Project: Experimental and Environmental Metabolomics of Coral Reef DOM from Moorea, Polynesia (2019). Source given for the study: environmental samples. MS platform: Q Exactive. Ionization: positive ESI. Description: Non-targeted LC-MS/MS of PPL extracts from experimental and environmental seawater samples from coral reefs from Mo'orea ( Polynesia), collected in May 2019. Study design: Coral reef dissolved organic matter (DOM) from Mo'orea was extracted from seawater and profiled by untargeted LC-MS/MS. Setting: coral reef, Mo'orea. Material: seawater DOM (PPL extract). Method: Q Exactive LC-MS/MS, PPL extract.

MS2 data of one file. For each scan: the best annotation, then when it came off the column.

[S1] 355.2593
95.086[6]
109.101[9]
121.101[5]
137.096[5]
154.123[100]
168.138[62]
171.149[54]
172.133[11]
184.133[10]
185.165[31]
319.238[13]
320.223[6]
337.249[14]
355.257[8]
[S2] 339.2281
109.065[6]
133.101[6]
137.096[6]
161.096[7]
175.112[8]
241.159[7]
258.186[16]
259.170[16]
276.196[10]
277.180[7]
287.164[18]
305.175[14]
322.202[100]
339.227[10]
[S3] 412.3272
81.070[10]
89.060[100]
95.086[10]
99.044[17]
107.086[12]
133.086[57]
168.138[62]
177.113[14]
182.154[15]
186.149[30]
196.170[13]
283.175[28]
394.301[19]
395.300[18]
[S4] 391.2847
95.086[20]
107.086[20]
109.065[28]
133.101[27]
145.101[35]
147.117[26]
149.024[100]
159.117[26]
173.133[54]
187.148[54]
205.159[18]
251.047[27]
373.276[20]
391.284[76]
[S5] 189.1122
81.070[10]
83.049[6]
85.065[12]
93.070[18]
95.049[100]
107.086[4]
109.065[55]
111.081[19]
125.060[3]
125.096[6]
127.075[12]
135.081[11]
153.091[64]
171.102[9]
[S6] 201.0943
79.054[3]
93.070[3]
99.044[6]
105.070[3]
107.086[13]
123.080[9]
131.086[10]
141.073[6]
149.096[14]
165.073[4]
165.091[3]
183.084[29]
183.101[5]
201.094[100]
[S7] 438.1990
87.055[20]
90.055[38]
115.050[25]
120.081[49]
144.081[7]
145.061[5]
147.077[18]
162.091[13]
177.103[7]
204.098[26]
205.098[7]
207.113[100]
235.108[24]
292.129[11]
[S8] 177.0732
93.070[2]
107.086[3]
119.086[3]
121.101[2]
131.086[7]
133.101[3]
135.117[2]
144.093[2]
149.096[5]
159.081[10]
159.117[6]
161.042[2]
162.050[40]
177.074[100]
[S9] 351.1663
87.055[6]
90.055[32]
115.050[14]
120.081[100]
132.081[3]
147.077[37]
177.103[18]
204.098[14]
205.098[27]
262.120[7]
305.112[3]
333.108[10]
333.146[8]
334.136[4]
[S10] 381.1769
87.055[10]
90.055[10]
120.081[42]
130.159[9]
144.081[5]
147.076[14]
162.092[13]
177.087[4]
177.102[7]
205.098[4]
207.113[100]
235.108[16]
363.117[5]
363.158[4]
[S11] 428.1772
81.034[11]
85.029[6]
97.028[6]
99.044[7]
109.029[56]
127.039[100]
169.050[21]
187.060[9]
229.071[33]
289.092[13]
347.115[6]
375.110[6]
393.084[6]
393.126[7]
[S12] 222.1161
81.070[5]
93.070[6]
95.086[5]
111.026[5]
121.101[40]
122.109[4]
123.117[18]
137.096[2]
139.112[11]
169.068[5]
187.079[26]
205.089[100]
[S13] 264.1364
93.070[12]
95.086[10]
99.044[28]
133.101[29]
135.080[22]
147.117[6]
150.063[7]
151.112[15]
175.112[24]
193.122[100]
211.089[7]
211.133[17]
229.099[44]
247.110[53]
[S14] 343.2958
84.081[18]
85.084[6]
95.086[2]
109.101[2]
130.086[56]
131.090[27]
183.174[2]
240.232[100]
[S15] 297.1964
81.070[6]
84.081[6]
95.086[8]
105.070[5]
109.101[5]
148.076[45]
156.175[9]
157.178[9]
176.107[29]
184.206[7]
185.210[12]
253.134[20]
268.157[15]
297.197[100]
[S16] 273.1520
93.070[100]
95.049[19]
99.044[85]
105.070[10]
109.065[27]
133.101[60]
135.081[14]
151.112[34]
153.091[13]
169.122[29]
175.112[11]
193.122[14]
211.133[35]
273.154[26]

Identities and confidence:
S1 (355.2593): C19H35N2O4+; most likely C19H34N2O4 as [M+H]+. No structure assigned. RT = 6.9 min.
Assigned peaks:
  355.257 = C19H35N2O4+ (precursor)
  337.249 = C19H33N2O3+ loss of H2O
  320.223 = C19H30NO3+ loss of H2O + NH3
  319.238 = C19H31N2O2+ loss of 2 H2O
  185.165 = C10H21N2O+ loss of C9H14O3
  184.133 = C10H18NO2+ loss of C9H17NO2
  172.133 = C9H18NO2+ loss of C10H17NO2
  171.149 = C9H19N2O+ loss of C10H16O3
  168.138 = C10H18NO+ loss of C9H17NO3
  154.123 = C9H16NO+
  137.096 = C9H13O+
  109.101 = C8H13+
  95.086 = C7H11+
S2 (339.2281): Ion formula C18H31N2O4+; adduct and structure open. (p = 0.97). RT = 6.0 min.
Assigned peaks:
  339.227 = C18H31N2O4+ (precursor)
  322.202 = C18H28NO4+ loss of NH3
  277.180 = C17H25O3+ loss of CH6N2O
  276.196 = C17H26NO2+ loss of CH5NO2
  259.170 = C17H23O2+ loss of CH8N2O2
  258.186 = C17H24NO+ loss of CH7NO3
  241.159 = C17H21O+ loss of CH10N2O3
  175.112 = C12H15O+ loss of C6H16N2O3
  161.096 = C11H13O+ loss of C7H18N2O3
  137.096 = C9H13O+
  133.101 = C10H13+
  109.065 = C7H9O+
S3 (412.3272): Ion formula C20H46NO7+; adduct and structure open. Likely class: Organooxygen compounds. (p = 1.00). RT = 9.7 min.
Assigned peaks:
  395.300 = C20H43O7+ loss of NH3
  283.175 = C12H27O7+ loss of C8H19N
  196.170 = C12H22NO+
  186.149 = C10H20NO2+
  182.154 = C11H20NO+
  177.113 = C8H17O4+
  168.138 = C10H18NO+
  133.086 = C6H13O3+
  107.086 = C8H11+
  99.044 = C5H7O2+
  95.086 = C7H11+
  89.060 = C4H9O2+
  81.070 = C6H9+
S4 (391.2847): Ion formula C24H39O4+; adduct and structure open. RT = 11.2 min.
Assigned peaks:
  391.284 = C24H39O4+ (precursor)
  205.159 = C14H21O+ loss of C10H18O3
  187.148 = C14H19+
  173.133 = C13H17+
  159.117 = C12H15+
  149.024 = C8H5O3+
  147.117 = C11H15+
  145.101 = C11H13+
  133.101 = C10H13+
  109.065 = C7H9O+
  107.086 = C8H11+
  95.086 = C7H11+
S5 (189.1122): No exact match. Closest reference: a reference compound, CC=CC(CC(=O)O)CC(=O)O ([M+H]+ 173.0808), shifted by +16.0313 (+CH4). Formula C9H16O4, [M+H]+. The scaffold is a hypothesis. RT = 1.1 min.
Assigned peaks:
  171.102 = C9H15O3+ loss of H2O
  153.091 = C9H13O2+ loss of 2 H2O
  127.075 = C7H11O2+ loss of C2H6O2
  125.096 = C8H13O+ loss of CH2O2 + H2O
  111.081 = C7H11O+ loss of C2H6O3
  109.065 = C7H9O+ loss of C2H8O3
  107.086 = C8H11+ loss of CH6O4
  95.049 = C6H7O+ loss of C3H10O3
  93.070 = C7H9+ loss of C2H8O4
  85.065 = C5H9O+ loss of C4H8O3
  81.070 = C6H9+ loss of C3H8O4
S6 (201.0943): C10H17O2S+; most likely C10H16O2S as [M+H]+. No structure assigned. RT = 4.0 min.
Assigned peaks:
  201.094 = C10H17O2S+ (precursor)
  183.084 = C10H15OS+ loss of H2O
  165.091 = C10H13O2+ loss of H4S
  165.073 = C10H13S+ loss of 2 H2O
  149.096 = C10H13O+ loss of H4OS
  141.073 = C8H13S+ loss of C2H4O2
  131.086 = C10H11+ loss of H6O2S
  107.086 = C8H11+ loss of C2H6O2S
  105.070 = C8H9+ loss of C2H8O2S
  99.044 = C5H7O2+ loss of C5H10S
  93.070 = C7H9+ loss of C3H8O2S
  79.054 = C6H7+ loss of C4H10O2S
S7 (438.1990): C19H28N5O7+; most likely C19H27N5O7 as [M+H]+. No structure assigned. RT = 2.8 min.
Assigned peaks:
  292.129 = C14H18N3O4+ loss of C5H10N2O3
  235.108 = C12H15N2O3+
  207.113 = C11H15N2O2+
  205.098 = C11H13N2O2+
  204.098 = C7H14N3O4+
  177.103 = C10H13N2O+
  162.091 = C10H12NO+
  147.077 = C5H11N2O3+
  145.061 = C5H9N2O3+
  144.081 = C10H10N+
  120.081 = C8H10N+
  115.050 = C4H7N2O2+
  90.055 = C3H8NO2+
  87.055 = C3H7N2O+
S8 (177.0732): Ion formula C11H13S+; adduct and structure open. May be an in-source fragment. (p = 0.94). RT = 8.0 min.
Assigned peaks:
  177.074 = C11H13S+ (precursor)
  162.050 = C10H10S+•
  161.042 = C10H9S+ loss of CH4
  133.101 = C10H13+ loss of CS
  131.086 = C10H11+ loss of CH2S
  119.086 = C9H11+ loss of C2H2S
  107.086 = C8H11+ loss of C3H2S
  93.070 = C7H9+ loss of C4H4S
S9 (351.1663): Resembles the [M+H]+ spectrum of PheGlyGlyPhe (NC(Cc1ccccc1)C(=O)NCC(=O)NCC(=O)NC(Cc1ccccc1)C(=O)O, m/z 427.1976); the precursor differs by -C6H4. That gives C16H22N4O5 ([M+H]+). The formula is firmer than the structure. RT = 2.4 min.
Assigned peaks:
  262.120 = C13H16N3O3+ loss of C3H7NO2
  205.098 = C11H13N2O2+ loss of C5H10N2O3
  204.098 = C7H14N3O4+ loss of C9H9NO
  177.103 = C10H13N2O+ loss of C6H10N2O4
  147.077 = C5H11N2O3+
  132.081 = C9H10N+
  120.081 = C8H10N+
  115.050 = C4H7N2O2+
  90.055 = C3H8NO2+
  87.055 = C3H7N2O+
S10 (381.1769): C17H25N4O6+; most likely C17H24N4O6 as [M+H]+. No structure assigned. RT = 2.9 min.
Assigned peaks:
  235.108 = C12H15N2O3+ loss of C5H10N2O3
  207.113 = C11H15N2O2+ loss of C6H10N2O4
  177.102 = C10H13N2O+
  177.087 = C6H13N2O4+
  162.092 = C10H12NO+
  147.076 = C5H11N2O3+
  144.081 = C10H10N+
  130.159 = C8H20N+
  120.081 = C8H10N+
  90.055 = C3H8NO2+
  87.055 = C3H7N2O+
S11 (428.1772): C16H30NO12+; most likely C16H26O12 as [M+NH4]+. No structure assigned. (p = 0.99). RT = 0.7 min.
Ranked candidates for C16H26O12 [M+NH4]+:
  CC(=O)OCC1OC(OCC(O)C(O)CO)C(OC(C)=O)C(OC(C)=O)C1O, p=9%
  CC(=O)OCC1OC(OCC(O)C(O)CO)C(O)C(OC(C)=O)C1OC(C)=O (in silico), p=5%
  none of these, p=86%
Assigned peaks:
  229.071 = C10H13O6+ loss of C6H17NO6
  187.060 = C8H11O5+
  169.050 = C8H9O4+
  127.039 = C6H7O3+
  109.029 = C6H5O2+
  99.044 = C5H7O2+
  97.028 = C5H5O2+
  85.029 = C4H5O2+
  81.034 = C5H5O+
S12 (222.1161): Ion formula C9H20NO3S+; adduct and structure open. (p = 0.99). RT = 3.9 min.
Assigned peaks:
  205.089 = C9H17O3S+ loss of NH3
  187.079 = C9H15O2S+ loss of H2O + NH3
  169.068 = C9H13OS+ loss of 2 H2O + NH3
  139.112 = C9H15O+ loss of H5NO2S
  123.117 = C9H15+ loss of H5NO3S
  111.026 = C6H7S+ loss of C3H13NO3
  95.086 = C7H11+ loss of C2H9NO3S
  93.070 = C7H9+ loss of C2H11NO3S
  81.070 = C6H9+ loss of C3H11NO3S
S13 (264.1364): Ion formula C13H23KNO2+; adduct and structure open. Another ion of the same compound would help confirm this. RT = 7.5 min.
Assigned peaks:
  247.110 = C13H20KO2+ loss of NH3
  229.099 = C13H18KO+ loss of H2O + NH3
  211.089 = C13H16K+ loss of 2 H2O + NH3
  193.122 = C12H17O2+ loss of CH6KN
  175.112 = C12H15O+ loss of CH8KNO
  151.112 = C10H15O+ loss of C3H8KNO
  147.117 = C11H15+ loss of C2H8KNO2
  135.080 = C9H11O+ loss of C4H12KNO
  133.101 = C10H13+ loss of C3H10KNO2
  99.044 = C5H7O2+ loss of C8H16KN
  95.086 = C7H11+ loss of C6H12KNO2
  93.070 = C7H9+ loss of C6H14KNO2
S14 (343.2958): Ion formula C19H39N2O3+; adduct and structure open. RT = 8.7 min.
Assigned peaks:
  240.232 = C15H30NO+ loss of C4H9NO2
  130.086 = C6H12NO2+
  84.081 = C5H10N+
S15 (297.1964): C19H25N2O+; most likely C19H24N2O as [M+H]+. No structure assigned. RT = 10.0 min.
Assigned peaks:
  297.197 = C19H25N2O+ (precursor)
  268.157 = C17H20N2O+•
  253.134 = C16H17N2O+ loss of C3H8
  176.107 = C11H14NO+ loss of C8H11N
  148.076 = C9H10NO+ loss of C10H15N
  109.101 = C8H13+ loss of C11H12N2O
  105.070 = C8H9+ loss of C11H16N2O
  95.086 = C7H11+
  84.081 = C5H10N+
  81.070 = C6H9+
S16 (273.1520): Ion formula probably C14H25O3S+. (p = 0.76). RT = 2.5 min.
Assigned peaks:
  273.154 = C14H25O3S+ (precursor)
  211.133 = C12H19O3+ loss of C2H6S
  193.122 = C12H17O2+ loss of C2H8OS
  175.112 = C12H15O+ loss of C2H10O2S
  169.122 = C10H17O2+ loss of C4H8OS
  153.091 = C9H13O2+ loss of C5H12OS
  151.112 = C10H15O+ loss of C4H10O2S
  135.081 = C9H11O+ loss of C5H14O2S
  133.101 = C10H13+ loss of C4H12O3S
  109.065 = C7H9O+ loss of C7H16O2S
  105.070 = C8H9+ loss of C6H16O3S
  99.044 = C5H7O2+ loss of C9H18OS
  95.049 = C6H7O+ loss of C8H18O2S
  93.070 = C7H9+ loss of C7H16O3S
